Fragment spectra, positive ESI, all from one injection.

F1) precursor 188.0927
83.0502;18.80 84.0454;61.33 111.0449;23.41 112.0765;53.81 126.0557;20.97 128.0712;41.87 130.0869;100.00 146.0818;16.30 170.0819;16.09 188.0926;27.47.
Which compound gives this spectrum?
The ion is C8H14NO4+. Estimated probability 1.00. RT 1.9 min.
Fragment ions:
83.0502 C5H7O+ loss of C3H7NO3
84.0454 C4H6NO+ loss of C4H8O3
111.0449 C6H7O2+ loss of C2H7NO2
112.0765 C6H10NO+ loss of C2H4O3
126.0557 C6H8NO2+ loss of C2H6O2
128.0712 C6H10NO2+ loss of C2H4O2
130.0869 C6H12NO2+ loss of C2H2O2
146.0818 C6H12NO3+ loss of C2H2O
170.0819 C8H12NO3+ loss of H2O
188.0926 C8H14NO4+ (precursor)

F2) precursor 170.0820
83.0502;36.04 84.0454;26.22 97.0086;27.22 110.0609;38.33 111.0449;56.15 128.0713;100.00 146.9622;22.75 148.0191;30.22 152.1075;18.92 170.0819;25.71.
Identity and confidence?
The ion is C8H12NO3+. Estimated probability 1.00. RT 2.0 min.
Fragment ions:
83.0502 C5H7O+ loss of C3H5NO2
84.0454 C4H6NO+ loss of C4H6O2
110.0609 C6H8NO+ loss of C2H4O2
111.0449 C6H7O2+ loss of C2H5NO
128.0713 C6H10NO2+ loss of C2H2O
170.0819 C8H12NO3+ (precursor)

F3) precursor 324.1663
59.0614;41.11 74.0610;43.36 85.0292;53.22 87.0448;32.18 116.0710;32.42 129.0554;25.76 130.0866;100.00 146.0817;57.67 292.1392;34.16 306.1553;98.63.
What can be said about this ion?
Likely formula C13H25NO8 ([M+H]+, ion C13H26NO8+). Estimated probability 0.96. RT 1.7 min.
Fragment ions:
74.0610 C3H8NO+
85.0292 C4H5O2+
87.0448 C4H7O2+
116.0710 C5H10NO2+
129.0554 C6H9O3+ loss of C7H17NO5
130.0866 C6H12NO2+ loss of C7H14O6
146.0817 C6H12NO3+ loss of C7H14O5
306.1553 C13H24NO7+ loss of H2O

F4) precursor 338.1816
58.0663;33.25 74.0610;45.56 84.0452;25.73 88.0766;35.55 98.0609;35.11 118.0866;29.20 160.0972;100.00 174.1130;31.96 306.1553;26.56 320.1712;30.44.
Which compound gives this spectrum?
No confident match or formula. RT 1.4 min.

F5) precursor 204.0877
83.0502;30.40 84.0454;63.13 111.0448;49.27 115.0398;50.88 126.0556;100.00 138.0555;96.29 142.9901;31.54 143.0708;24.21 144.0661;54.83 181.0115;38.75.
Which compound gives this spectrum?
The ion is C8H14NO5+. Estimated probability 1.00. RT 1.9 min.
Fragment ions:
83.0502 C5H7O+ loss of C3H7NO4
84.0454 C4H6NO+ loss of C4H8O4
111.0448 C6H7O2+ loss of C2H7NO3
115.0398 C5H7O3+ loss of C3H7NO2
126.0556 C6H8NO2+ loss of C2H6O3
138.0555 C7H8NO2+ loss of CH6O3
143.0708 C7H11O3+ loss of CH3NO2
144.0661 C6H10NO3+ loss of C2H4O2
Possible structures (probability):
N-acetylglucosamine, CC(=O)NC1C(O)OC(CO)C(O)C1O as [M+H-H2O]+, p=0.16
N-Acetyl-D-Mannosamine, CC(=O)NC(C=O)C(O)C(O)C(O)CO as [M+H-H2O]+, p=0.10
CC1=NC2C(O1)OC(CO)C(O)C2O as [M+H]+, p=0.08
CC(=O)NC1C(O)C2COC(O2)C1O as [M+H]+, p=0.04
CC(=O)NC1=CC(O)C(CO)OC1O as [M+H]+, p=0.04
something else, p=0.58

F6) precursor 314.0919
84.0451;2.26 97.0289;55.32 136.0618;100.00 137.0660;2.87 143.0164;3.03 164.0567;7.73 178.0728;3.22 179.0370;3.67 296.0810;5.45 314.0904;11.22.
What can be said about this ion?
C11H15N5O4S, [M+H]+: 5'-Deoxy-5'-(methylsulfinyl)adenosine or an isomer (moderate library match). CS(=O)CC1OC(n2cnc3c(N)ncnc32)C(O)C1O. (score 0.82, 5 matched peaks). RT 1.3 min.
Fragment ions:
97.0289 C5H5O2+
143.0164 C6H7O2S+ loss of C5H9N5O2
178.0728 C7H8N5O+ loss of C4H8O3S
314.0904 C11H16N5O4S+ (precursor)

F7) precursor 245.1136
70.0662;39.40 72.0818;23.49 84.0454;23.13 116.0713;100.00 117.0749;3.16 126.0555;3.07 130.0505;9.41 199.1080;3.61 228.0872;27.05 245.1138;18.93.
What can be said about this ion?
The ion is C10H17N2O5+. Estimated probability 1.00. RT 1.7 min.
Fragment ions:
70.0662 C4H8N+ loss of C6H9NO5
72.0818 C4H10N+ loss of C6H7NO5
84.0454 C4H6NO+ loss of C6H11NO4
116.0713 C5H10NO2+ loss of C5H7NO3
130.0505 C5H8NO3+ loss of C5H9NO2
228.0872 C10H14NO5+ loss of NH3
245.1138 C10H17N2O5+ (precursor)

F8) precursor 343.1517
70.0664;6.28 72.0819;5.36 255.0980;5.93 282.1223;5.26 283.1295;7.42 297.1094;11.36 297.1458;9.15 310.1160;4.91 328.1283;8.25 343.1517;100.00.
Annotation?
Likely formula C15H22N2O7 ([M+H]+, ion C15H23N2O7+). Estimated probability 0.93. RT 2.0 min.
Fragment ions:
70.0664 C4H8N+
72.0819 C4H10N+
255.0980 C11H15N2O5+ loss of C4H8O2
282.1223 C13H18N2O5+•
283.1295 C13H19N2O5+ loss of C2H4O2
297.1094 C13H17N2O6+ loss of C2H6O
297.1458 C14H21N2O5+ loss of CH2O2
328.1283 C14H20N2O7+•
343.1517 C15H23N2O7+ (precursor)

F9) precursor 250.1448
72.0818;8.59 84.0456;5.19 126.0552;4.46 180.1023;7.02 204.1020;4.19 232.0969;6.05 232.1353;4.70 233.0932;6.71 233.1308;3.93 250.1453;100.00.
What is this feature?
The ion is C14H20NO3+. Estimated probability 1.00. RT 1.9 min.
Fragment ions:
72.0818 C4H10N+ loss of C10H10O3
84.0456 C4H6NO+ loss of C10H14O2
126.0552 C6H8NO2+ loss of C8H12O
180.1023 C10H14NO2+ loss of C4H6O
232.1353 C14H18NO2+ loss of H2O
250.1453 C14H20NO3+ (precursor)

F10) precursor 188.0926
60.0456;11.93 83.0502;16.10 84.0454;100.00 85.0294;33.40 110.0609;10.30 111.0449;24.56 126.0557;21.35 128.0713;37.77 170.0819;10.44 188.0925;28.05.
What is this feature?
The ion is C8H14NO4+. Class: Organooxygen compounds. Estimated probability 1.00. RT 1.7 min.
Fragment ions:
60.0456 C2H6NO+ loss of C6H8O3
83.0502 C5H7O+ loss of C3H7NO3
84.0454 C4H6NO+ loss of C4H8O3
85.0294 C4H5O2+ loss of C4H9NO2
110.0609 C6H8NO+ loss of C2H6O3
111.0449 C6H7O2+ loss of C2H7NO2
126.0557 C6H8NO2+ loss of C2H6O2
128.0713 C6H10NO2+ loss of C2H4O2
170.0819 C8H12NO3+ loss of H2O
188.0925 C8H14NO4+ (precursor)

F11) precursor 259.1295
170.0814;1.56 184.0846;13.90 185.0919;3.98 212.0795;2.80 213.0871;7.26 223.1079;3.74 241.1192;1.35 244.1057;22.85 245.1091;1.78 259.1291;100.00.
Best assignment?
Likely formula C11H18N2O5 ([M+H]+, ion C11H19N2O5+). Estimated probability 0.98. RT 1.5 min.
Fragment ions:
170.0814 C8H12NO3+ loss of C3H7NO2
184.0846 C8H12N2O3+•
212.0795 C9H12N2O4+•
241.1192 C11H17N2O4+ loss of H2O
244.1057 C10H16N2O5+•
259.1291 C11H19N2O5+ (precursor)
Possible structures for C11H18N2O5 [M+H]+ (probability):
aplysiapalythine C, CN=C1CC(O)(CO)CC(NCC(=O)O)=C1OC, p=0.29
COC1=C(NC=C(O)CO)CC(O)(CO)CC1=N (in silico), p=0.06
something else, p=0.65

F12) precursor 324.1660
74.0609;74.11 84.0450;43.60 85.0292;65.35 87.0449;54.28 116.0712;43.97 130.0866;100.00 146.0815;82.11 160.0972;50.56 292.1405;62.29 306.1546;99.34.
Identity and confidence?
Likely formula C13H25NO8 ([M+H]+, ion C13H26NO8+). Estimated probability 0.95. RT 1.4 min.
Fragment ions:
74.0609 C3H8NO+
84.0450 C4H6NO+
85.0292 C4H5O2+
87.0449 C4H7O2+
116.0712 C5H10NO2+
130.0866 C6H12NO2+ loss of C7H14O6
146.0815 C6H12NO3+ loss of C7H14O5
160.0972 C7H14NO3+ loss of C6H12O5
292.1405 C12H22NO7+ loss of CH4O

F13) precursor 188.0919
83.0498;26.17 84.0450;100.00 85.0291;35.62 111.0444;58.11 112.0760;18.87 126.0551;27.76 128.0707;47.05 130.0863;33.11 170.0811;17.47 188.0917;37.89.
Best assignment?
The ion is C8H14NO4+. Estimated probability 1.00. RT 1.4 min.
Fragment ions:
83.0498 C5H7O+ loss of C3H7NO3
84.0450 C4H6NO+ loss of C4H8O3
85.0291 C4H5O2+ loss of C4H9NO2
111.0444 C6H7O2+ loss of C2H7NO2
112.0760 C6H10NO+ loss of C2H4O3
126.0551 C6H8NO2+ loss of C2H6O2
128.0707 C6H10NO2+ loss of C2H4O2
130.0863 C6H12NO2+ loss of C2H2O2
188.0917 C8H14NO4+ (precursor)

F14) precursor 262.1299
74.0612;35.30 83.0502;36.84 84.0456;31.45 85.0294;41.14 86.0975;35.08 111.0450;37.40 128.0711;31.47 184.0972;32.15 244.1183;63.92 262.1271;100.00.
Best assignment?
Unknown. RT 1.8 min.

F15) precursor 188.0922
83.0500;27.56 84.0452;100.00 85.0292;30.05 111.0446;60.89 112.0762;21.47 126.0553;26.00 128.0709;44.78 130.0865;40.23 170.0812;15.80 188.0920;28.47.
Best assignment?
The ion is C8H14NO4+. Estimated probability 1.00. RT 1.6 min.
Fragment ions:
83.0500 C5H7O+ loss of C3H7NO3
84.0452 C4H6NO+ loss of C4H8O3
85.0292 C4H5O2+ loss of C4H9NO2
111.0446 C6H7O2+ loss of C2H7NO2
112.0762 C6H10NO+ loss of C2H4O3
126.0553 C6H8NO2+ loss of C2H6O2
128.0709 C6H10NO2+ loss of C2H4O2
130.0865 C6H12NO2+ loss of C2H2O2
188.0920 C8H14NO4+ (precursor)

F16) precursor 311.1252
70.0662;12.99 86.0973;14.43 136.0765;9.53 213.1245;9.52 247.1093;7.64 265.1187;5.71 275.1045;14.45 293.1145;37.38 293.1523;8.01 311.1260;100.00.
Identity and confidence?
Likely formula C14H18N2O6 ([M+H]+, ion C14H19N2O6+). Estimated probability 0.95. RT 1.9 min.
Fragment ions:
70.0662 C4H8N+
86.0973 C5H12N+
136.0765 C8H10NO+ loss of C6H9NO5
213.1245 C10H17N2O3+ loss of C4H2O3
247.1093 C13H15N2O3+ loss of CH2O2 + H2O
265.1187 C13H17N2O4+ loss of CH2O2
275.1045 C14H15N2O4+ loss of 2 H2O
293.1145 C14H17N2O5+ loss of H2O
311.1260 C14H19N2O6+ (precursor)

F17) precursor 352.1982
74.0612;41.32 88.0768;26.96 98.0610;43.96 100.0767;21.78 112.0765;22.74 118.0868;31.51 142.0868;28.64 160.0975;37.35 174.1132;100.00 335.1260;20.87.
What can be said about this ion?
Likely formula C15H29NO8 ([M+H]+, ion C15H30NO8+). Estimated probability 0.94. RT 1.9 min.
Fragment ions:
74.0612 C3H8NO+
88.0768 C4H10NO+
98.0610 C5H8NO+
100.0767 C5H10NO+
112.0765 C6H10NO+
118.0868 C5H12NO2+
142.0868 C7H12NO2+
160.0975 C7H14NO3+ loss of C8H16O5
174.1132 C8H16NO3+ loss of C7H14O5

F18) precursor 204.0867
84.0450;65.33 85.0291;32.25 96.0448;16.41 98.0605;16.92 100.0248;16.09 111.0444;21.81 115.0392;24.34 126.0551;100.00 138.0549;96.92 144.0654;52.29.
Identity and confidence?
The ion is C8H14NO5+. Estimated probability 1.00. RT 1.3 min.
Fragment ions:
84.0450 C4H6NO+ loss of C4H8O4
85.0291 C4H5O2+ loss of C4H9NO3
96.0448 C5H6NO+ loss of C3H8O4
98.0605 C5H8NO+ loss of C3H6O4
111.0444 C6H7O2+ loss of C2H7NO3
115.0392 C5H7O3+ loss of C3H7NO2
126.0551 C6H8NO2+ loss of C2H6O3
138.0549 C7H8NO2+ loss of CH6O3
144.0654 C6H10NO3+ loss of C2H4O2

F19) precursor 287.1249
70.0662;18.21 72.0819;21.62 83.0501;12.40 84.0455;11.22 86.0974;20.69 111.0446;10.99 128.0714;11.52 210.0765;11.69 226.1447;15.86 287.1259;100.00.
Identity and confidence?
Formula C12H18N2O6 ([M+H]+), rings plus double bonds: 5. No structure assigned. RT 1.9 min.
Fragment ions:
70.0662 C4H8N+
72.0819 C4H10N+
83.0501 C5H7O+
84.0455 C4H6NO+
86.0974 C5H12N+
111.0446 C6H7O2+ loss of C6H12N2O4
128.0714 C6H10NO2+ loss of C6H9NO4
210.0765 C10H12NO4+ loss of C2H7NO2
287.1259 C12H19N2O6+ (precursor)

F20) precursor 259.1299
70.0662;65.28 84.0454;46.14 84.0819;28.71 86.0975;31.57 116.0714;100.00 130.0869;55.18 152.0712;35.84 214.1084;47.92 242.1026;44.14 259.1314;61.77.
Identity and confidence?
The ion is C11H19N2O5+. Estimated probability 1.00. RT 1.9 min.
Fragment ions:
70.0662 C4H8N+ loss of C7H11NO5
84.0454 C4H6NO+ loss of C7H13NO4
84.0819 C5H10N+ loss of C6H9NO5
86.0975 C5H12N+ loss of C6H7NO5
116.0714 C5H10NO2+ loss of C6H9NO3
130.0869 C6H12NO2+ loss of C5H7NO3
152.0712 C8H10NO2+ loss of C3H9NO3
214.1084 C10H16NO4+ loss of CH3NO
259.1314 C11H19N2O5+ (precursor)

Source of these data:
Source given for the study: environmental samples
Study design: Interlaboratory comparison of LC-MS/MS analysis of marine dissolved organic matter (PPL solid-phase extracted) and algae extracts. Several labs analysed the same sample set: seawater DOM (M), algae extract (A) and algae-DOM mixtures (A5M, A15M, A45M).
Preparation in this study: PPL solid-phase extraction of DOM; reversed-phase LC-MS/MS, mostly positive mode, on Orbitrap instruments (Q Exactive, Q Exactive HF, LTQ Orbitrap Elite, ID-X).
Material: algae extract 45% in marine DOM
Extract: PPL solid-phase extraction
Method: laboratory 12
Study: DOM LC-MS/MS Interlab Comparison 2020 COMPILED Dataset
